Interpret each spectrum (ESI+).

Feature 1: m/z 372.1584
**large (above 30% of base peak)** 176.0817 [C9H10N3O+ (*CCCn1nc2ccccn2c1=O)] 372.1584 [C19H23ClN5O+ (precursor)]
**medium (5-30%)** 148.0504 [C7H6N3O+ (*Cn1nc2ccccn2c1=O)] 148.0867 [C8H10N3+]
**small (below 5%)** 133.0757 177.0854 237.1152
Annotation: Best structure, with high confidence: Trazodone, O=c1n(CCCN2CCN(c3cccc(Cl)c3)CC2)nc2ccccn12 (C19H22ClN5O, [M+H]+). Likely class: Diazinanes. Estimated probability 1.00. Observed at 272 s.
Ranked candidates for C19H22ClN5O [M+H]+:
  Trazodone, O=c1n(CCCN2CCN(c3cccc(Cl)c3)CC2)nc2ccccn12, p=1.00
  other, p=0.00

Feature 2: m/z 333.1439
**large (above 30% of base peak)** 174.0912 [C11H12NO+] 191.0813 [C10H11N2O2+] 215.1179 [C13H15N2O+] 216.1019 [C13H14NO2+] 315.1331 [C17H19N2O4+ (H2O lost)] 333.1440 [C17H21N2O5+ (precursor)]
**medium (5-30%)** 85.0285 [C4H5O2+] 96.0443 [C5H6NO+] 101.0233 [C4H5O3+] 136.0756 [C8H10NO+] 138.0549 [C7H8NO2+] 146.0962 [C10H12N+] 148.0755 [C9H10NO+] 156.0652 [C7H10NO3+] 160.0758 [C10H10NO+] 161.0708 [C9H9N2O+] 162.0911 [C10H12NO+] 172.0757 [C11H10NO+] 173.0833 186.0911 [C12H12NO+] 188.0706 [C11H10NO2+] 188.1070 [C12H14NO+] 189.1019 [C11H13N2O+] 190.0861 [C11H12NO2+] 191.1172 [C11H15N2O+] 198.0757 [C9H12NO4+] 212.0914 [C10H14NO4+] 231.1126 [C13H15N2O2+] 232.1194 233.1280 [C13H17N2O2+] 243.1123 [C14H15N2O2+ (C3H6O3 lost)] 269.1280 [C16H17N2O2+ (CH2O2 + H2O lost)] 275.1022 [C14H15N2O4+ (C3H6O lost)] 287.1382 [C16H19N2O3+ (CH2O2 lost)] 297.1224 [C17H17N2O3+ (2 H2O lost)]
**small (below 5%)** 98.0600 [C5H8NO+]
Annotation: Ion C17H21N2O5+, likely [M+H]+ of C17H20N2O5; structure open. Estimated probability 0.87. Observed at 273 s.

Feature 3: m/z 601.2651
**large (above 30% of base peak)** 255.1121 [C15H15N2O2+] 285.1226 [C16H17N2O3+] 301.1174 [C16H17N2O4+] 301.1532 [C17H21N2O3+]
**medium (5-30%)** 215.0473 224.1068 [C15H14NO+] 225.1021 [C14H13N2O+] 227.1177 [C14H15N2O+] 283.1080 [C16H15N2O3+] 299.1391 [C17H19N2O3+] 300.1465 351.1327 [C20H19N2O4+] 393.1443 [C22H21N2O5+] 601.2667 [C33H37N4O7+ (precursor)]
**small (below 5%)** 51.9857 53.9625 57.0563 68.0268 77.9555 230.7401 388.1757 [C21H26NO6+]
Annotation: Ion C33H37N4O7+, likely [M+H]+ of C33H36N4O7; structure open. Likely class: Tetrapyrroles and derivatives. Estimated probability 0.97. Observed at 273 s.

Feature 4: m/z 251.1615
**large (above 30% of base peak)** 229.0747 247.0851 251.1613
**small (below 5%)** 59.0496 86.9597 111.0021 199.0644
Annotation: Unknown. Observed at 273 s.

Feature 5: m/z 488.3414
**large (above 30% of base peak)** 89.0597 [C4H9O2+] 118.0864 133.0857 [C6H13O3+]
**medium (5-30%)** 59.0496 [C3H7O+] 70.0654 87.0440 [C4H7O2+] 103.0753 [C5H11O2+] 120.1214 131.8537 147.1015 [C7H15O3+] 177.1118 [C8H17O4+] 253.0792 312.1150 483.7065 483.7726
**small (below 5%)** 93.8827
Annotation: Composition C22H50NO10+; not identified further. Likely class: Organooxygen compounds. Estimated probability 0.99. Observed at 274 s.

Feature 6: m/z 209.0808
**large (above 30% of base peak)** 84.9597 191.0700 [C11H11O3+ (H2O lost)]
**medium (5-30%)** 102.9701 120.9807 125.9861 143.9965 149.0595 [C9H9O2+ (C2H4O2 lost)] 163.0754 [C10H11O2+ (CH2O2 lost)]
**small (below 5%)** 84.9108 105.0704 148.0517 176.0473 192.0734
Annotation: Ion C11H13O4+, likely [M+H]+ of C11H12O4; structure open. Estimated probability 0.98. Observed at 275 s.
Ranked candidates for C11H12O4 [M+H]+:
  3,5-Dimethoxycinnamic acid, COc1cc(C=CC(=O)O)cc(OC)c1, p=0.06
  2,5-Dimethoxycinnamic acid, COc1ccc(OC)c(C=CC(=O)O)c1, p=0.05
  3,4-Dimethoxycinnamic acid, COc1ccc(C=CC(=O)O)cc1OC, p=0.03
  other, p=0.86

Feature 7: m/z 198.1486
**large (above 30% of base peak)** 69.0701 [C5H9+] 125.0025 135.1167 [C10H15+ (CH5NO2 lost)] 152.1434 [C10H18N+ (CH2O2 lost)] 153.1273 [C10H17O+ (CH3NO lost)] 198.1486 [C11H20NO2+ (precursor)]
**medium (5-30%)** 67.0546 [C5H7+] 74.0966 [C4H12N+] 79.0542 [C6H7+] 81.0700 [C6H9+] 83.0856 [C6H11+] 86.0604 [C4H8NO+] 93.0701 [C7H9+] 95.0854 [C7H11+] 97.0078 97.0647 [C6H9O+] 100.0756 [C5H10NO+ (C6H10O lost)] 106.9917 107.0853 [C8H11+ (C3H9NO2 lost)] 111.0804 [C7H11O+ (C4H9NO lost)] 111.1169 [C8H15+ (C3H5NO2 lost)] 114.0915 [C6H12NO+ (C5H8O lost)] 121.1009 [C9H13+ (C2H7NO2 lost)] 145.1011 [C11H13+ (2 H2O + NH3 lost)] 158.0028 163.1116 [C11H15O+ (H2O + NH3 lost)] 170.1535 [C10H20NO+ (CO lost)] 174.9848 180.1384 [C11H18NO+ (H2O lost)] 181.1163
**small (below 5%)** 57.0339 [C3H5O+] 57.0704 83.0494 85.0652 [C5H9O+] 97.1013 176.0131
Annotation: Composition C11H20NO2+; not identified further. Estimated probability 1.00. Observed at 278 s.

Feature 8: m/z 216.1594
**large (above 30% of base peak)** 198.1487 [C11H20NO2+ (H2O lost)]
**medium (5-30%)** 69.0702 [C5H9+] 81.0700 [C6H9+] 93.0699 [C7H9+] 107.0854 [C8H11+] 135.1167 [C10H15+ (CH7NO3 lost)] 152.1436 [C10H18N+ (CH2O2 + H2O lost)] 153.1274 [C10H17O+ (CH5NO2 lost)] 170.1541 [C10H20NO+ (CH2O2 lost)] 180.1384 [C11H18NO+ (2 H2O lost)] 199.1522
**small (below 5%)** 55.9480 57.0339 [C3H5O+] 67.0546 [C5H7+] 79.0542 [C6H7+] 83.0856 [C6H11+] 85.0645 [C5H9O+] 95.0857 [C7H11+] 97.0648 [C6H9O+] 111.1169 [C8H15+] 114.0910 145.1016 157.0261 163.1121 [C11H15O+ (2 H2O + NH3 lost)] 181.1223 [C11H17O2+ (H2O + NH3 lost)] 199.1340
Annotation: Level 3: related to the [M+H]+ ion of a known compound, CCCC(C)CC(CN)CC(=O)O, with +CO (+27.9949 Da). 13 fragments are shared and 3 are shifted. Ion C11H22NO3+, neutral C11H21NO3. The formula is firmer than the structure. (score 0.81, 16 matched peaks). Observed at 278 s.

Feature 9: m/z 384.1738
**large (above 30% of base peak)** 253.0791 [C15H13N2S+] 384.1739 [C21H26N3O2S+ (precursor)]
**medium (5-30%)** 158.1175 [C8H16NO2+] 221.1072 [C15H13N2+] 254.0822 279.0944 [C17H15N2S+]
**small (below 5%)** 132.1018 210.0370 [C13H8NS+ (*C1=Nc2ccccc2Sc2ccccc21)] 222.1102 247.1225 [C17H15N2+] 280.0968
Annotation: [M+H]+, C21H25N3O2S, OCCOCCN1CCN(C2=Nc3ccccc3Sc3ccccc32)CC1, Quetiapine [level 2]. Class: Organoheterocyclic compounds > Benzothiazepines. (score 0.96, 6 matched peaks). Observed at 278 s.

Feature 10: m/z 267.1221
**large (above 30% of base peak)** 101.0233 [C4H5O3+] 149.0961 [C10H13O+] 165.0547 [C9H9O3+] 189.0909 [C12H13O2+ (C2H6O3 lost)] 203.1066 [C13H15O2+ (CH2O2 + H2O lost)] 207.1015 [C12H15O3+ (C2H4O2 lost)] 221.1167 [C13H17O3+ (CH2O2 lost)] 231.1012 [C14H15O3+ (2 H2O lost)] 249.1123 [C14H17O4+ (H2O lost)] 267.1220 [C14H19O5+ (precursor)]
**medium (5-30%)** 55.0184 [C3H3O+] 73.0284 [C3H5O2+] 121.0650 [C8H9O+] 151.0392 [C8H7O3+] 153.0545 [C8H9O3+] 158.8380 163.1115 [C11H15O+] 167.0704 [C9H11O3+] 193.0486 [C10H9O4+ (C4H10O lost)] 211.0591 [C10H11O5+ (C4H8 lost)]
Annotation: Tentative composition C14H19O5+. Estimated probability 0.79. Observed at 279 s.

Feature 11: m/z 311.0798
**large (above 30% of base peak)** 108.0443 [C6H6NO+] 156.0113 [C6H6NO2S+] 156.0767 [C6H10N3O2+] 311.0799 [C12H15N4O4S+ (precursor)]
**medium (5-30%)** 85.0284 92.0494 [C6H6N+] 155.0688 218.0230 [C6H8N3O4S+ (C6H7N lost)] 245.1030 [C12H13N4O2+ (H2O2S lost)]
**small (below 5%)** 65.0388 [C5H5+] 68.0498 93.0574 109.0477 110.0599 [C6H8NO+] 127.0501 [C5H7N2O2+] 154.0611 [C6H8N3O2+] 157.0152 157.0810 173.0584 230.0797 236.0332 246.1050
Annotation: C12H14N4O4S, seen as [M+H]+. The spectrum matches Sulfadimethoxine, COc1cc(NS(=O)(=O)c2ccc(N)cc2)nc(OC)n1 (MSI level 2). Alternative with the same formula: Sulfadoxine (COc1ncnc(NS(=O)(=O)c2ccc(N)cc2)c1OC). (Benzenoids / Benzene and substituted derivatives). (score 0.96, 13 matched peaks). Observed at 283 s.

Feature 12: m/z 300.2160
**large (above 30% of base peak)** 85.0284 [C4H5O2+] 300.2159 [C16H30NO4+ (precursor)]
**medium (5-30%)** 60.0812 [C3H10N+] 69.0701 [C5H9+] 111.1168 [C8H15+] 139.1118 [C9H15O+] 241.1429 [C13H21O4+ (C3H9N lost)]
**small (below 5%)** 76.8744 86.0319 88.0328 89.0596 121.1009 144.1019 171.0656 [C8H11O4+] 212.9256 255.1133 257.1286
Annotation: Lipid: CAR 9:1 (C16H29NO4, [M+H]+). Observed at 286 s.

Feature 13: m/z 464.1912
**large (above 30% of base peak)** 203.0701 [C12H11O3+] 288.1587 [C17H22NO3+]
**medium (5-30%)** 137.0596 [C8H9O2+] 289.1620 464.1914 [C23H30NO9+ (precursor)]
**small (below 5%)** 69.0701 84.0808 85.0285 86.0964 112.0756 [C6H10NO+] 143.0490 161.0597 171.0440 175.0752 204.0734
Annotation: Ion C23H30NO9+, likely [M+H]+ of C23H29NO9; structure open. Likely class: Organooxygen compounds. Estimated probability 0.99. Observed at 287 s.
Ranked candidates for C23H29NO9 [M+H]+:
  COc1cc(C=CC=CC(=O)N2CCCCC2)ccc1OC1OC(C(=O)O)C(O)C(O)C1O (in silico), p=0.21
  COc1ccc(C=CC=CC(=O)N2CCCCC2)cc1OC1OC(C(=O)O)C(O)C(O)C1O (in silico), p=0.03
  other, p=0.76

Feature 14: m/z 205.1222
**large (above 30% of base peak)** 107.0491 [C7H7O+ (C6H10O lost)] 159.1168 [C12H15+ (CH2O2 lost)] 163.0753 [C10H11O2+ (C3H6 lost)]
**medium (5-30%)** 117.0698 [C9H9+ (C4H8O2 lost)] 119.0855 [C9H11+ (C4H6O2 lost)] 177.0910 [C11H13O2+ (C2H4 lost)] 205.1223 [C13H17O2+ (precursor)]
**small (below 5%)** 55.0547 91.0540 105.0699 [C8H9+] 118.0728 131.0856 [C10H11+ (C3H6O2 lost)] 135.0807 147.0805 160.1202 164.0788
Annotation: Composition C13H17O2+; not identified further. Likely class: Phenylpropanoic acids. Estimated probability 1.00. Observed at 287 s.

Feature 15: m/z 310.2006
**large (above 30% of base peak)** 85.0284 [C4H5O2+] 101.0596 [C5H9O2+] 310.2007 [C17H28NO4+ (precursor)]
**medium (5-30%)** 60.0812 [C3H10N+] 93.0698 [C7H9+] 108.0444 [C6H6NO+] 121.1010 [C9H13+] 149.0961 [C10H13O+] 156.0113 156.0767 245.1032
**small (below 5%)** 57.0341 59.0496 70.0607 79.0541 86.0316 92.0494 95.0855 107.0492 109.0646 127.0491 131.0486 144.1017 154.0614 167.1064 218.0230 251.1270 [C14H19O4+ (C3H9N lost)]
Annotation: Lipid: CAR 10:3 (C17H27NO4, [M+H]+). The chain is known only by its carbons and double bonds. Observed at 289 s.

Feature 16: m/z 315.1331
**large (above 30% of base peak)** 227.1178 [C14H15N2O+ (C3H4O3 lost)] 255.1123 [C15H15N2O2+ (C2H4O2 lost)] 269.1282 [C16H17N2O2+ (CH2O2 lost)] 287.1383 [C16H19N2O3+ (CO lost)]
**medium (5-30%)** 227.0967 253.1336 [C16H17N2O+ (CH2O3 lost)] 297.1233 [C17H17N2O3+ (H2O lost)] 315.1321 [C17H19N2O4+ (precursor)]
**small (below 5%)** 57.9231 58.0774 134.0594 [C8H8NO+] 149.0598 199.1231 228.1216 232.9280 250.9390
Annotation: Ion C17H19N2O4+, likely [M+H]+ of C17H18N2O4; structure open. Estimated probability 0.83. Observed at 291 s.
Ranked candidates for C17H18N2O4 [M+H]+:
  C=CC1=C(C)C(=O)NC1=Cc1[nH]c(C=O)c(CCC(=O)O)c1C, p=0.20
  C=CC1=C(C)C(=Cc2[nH]c(C=O)c(CCC(=O)O)c2C)NC1=O, p=0.09
  other, p=0.71

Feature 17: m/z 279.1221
**large (above 30% of base peak)** 97.0647 [C6H9O+] 141.0545 [C7H9O3+] 149.0599 [C9H9O2+] 193.0492 [C10H9O4+ (C5H10O lost)] 215.1068 [C14H15O2+ (CH2O2 + H2O lost)] 233.1171 [C14H17O3+ (CH2O2 lost)] 243.1012 [C15H15O3+ (2 H2O lost)] 261.1118 [C15H17O4+ (H2O lost)] 279.1224 [C15H19O5+ (precursor)]
**medium (5-30%)** 80.9479 81.0701 [C6H9+] 83.0491 [C5H7O+] 93.0698 [C7H9+] 125.0597 [C7H9O2+] 137.0595 [C8H9O2+] 159.1169 [C12H15+] 165.0546 [C9H9O3+] 167.0698 [C9H11O3+] 181.0498 [C9H9O4+ (C6H10O lost)] 187.1118 [C13H15O+ (C2H4O4 lost)] 201.0910 [C13H13O2+ (C2H6O3 lost)] 204.0437 205.1225 [C13H17O2+ (C2H2O3 lost)] 216.1110 225.0915 [C15H13O2+ (3 H2O lost)] 234.1202 262.1151
**small (below 5%)** 55.0548 95.0494 [C6H7O+] 124.0867 149.0232 [C8H5O3+] 153.0545 [C8H9O3+] 156.0108 173.0957 [C12H13O+] 219.1014 [C13H15O3+ (C2H4O2 lost)] 244.1054
Annotation: Ion C15H19O5+, likely [M+H]+ of C15H18O5; structure open. Estimated probability 0.78. Observed at 293 s.

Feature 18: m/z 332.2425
**large (above 30% of base peak)** 85.0284 [C4H5O2+] 332.2428 [C17H34NO5+ (precursor)]
**medium (5-30%)** 60.0812 [C3H10N+] 103.0388 [C4H7O3+] 145.0496 [C6H9O4+] 153.1273 [C10H17O+] 263.0356 291.0311 315.1320
**small (below 5%)** 69.0700 91.9266 95.0854 135.1168 [C10H15+] 136.0759 144.1017 [C7H14NO2+] 148.0758 161.0707 162.0914 174.0908 188.0704 190.0863 191.0152 215.1179 216.1021 243.1135 255.1586 [C14H23O4+ (C3H11NO lost)] 264.0393 269.1285 273.1692 281.0474 287.1392 291.1324 292.0348 297.1220 309.0410
Annotation: [M+H]+ of CAR 10:0;O, C17H33NO5 (rule-based lipid annotation). Observed at 294 s.

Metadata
Organism or sample type: Homo sapiens
MS platform: Q Exactive
This injection: extract: 80% ethanol; material: serum (NIST SRM 1950); method: Kinetex 2.6 um C18; dose: dilution factor 1
Title: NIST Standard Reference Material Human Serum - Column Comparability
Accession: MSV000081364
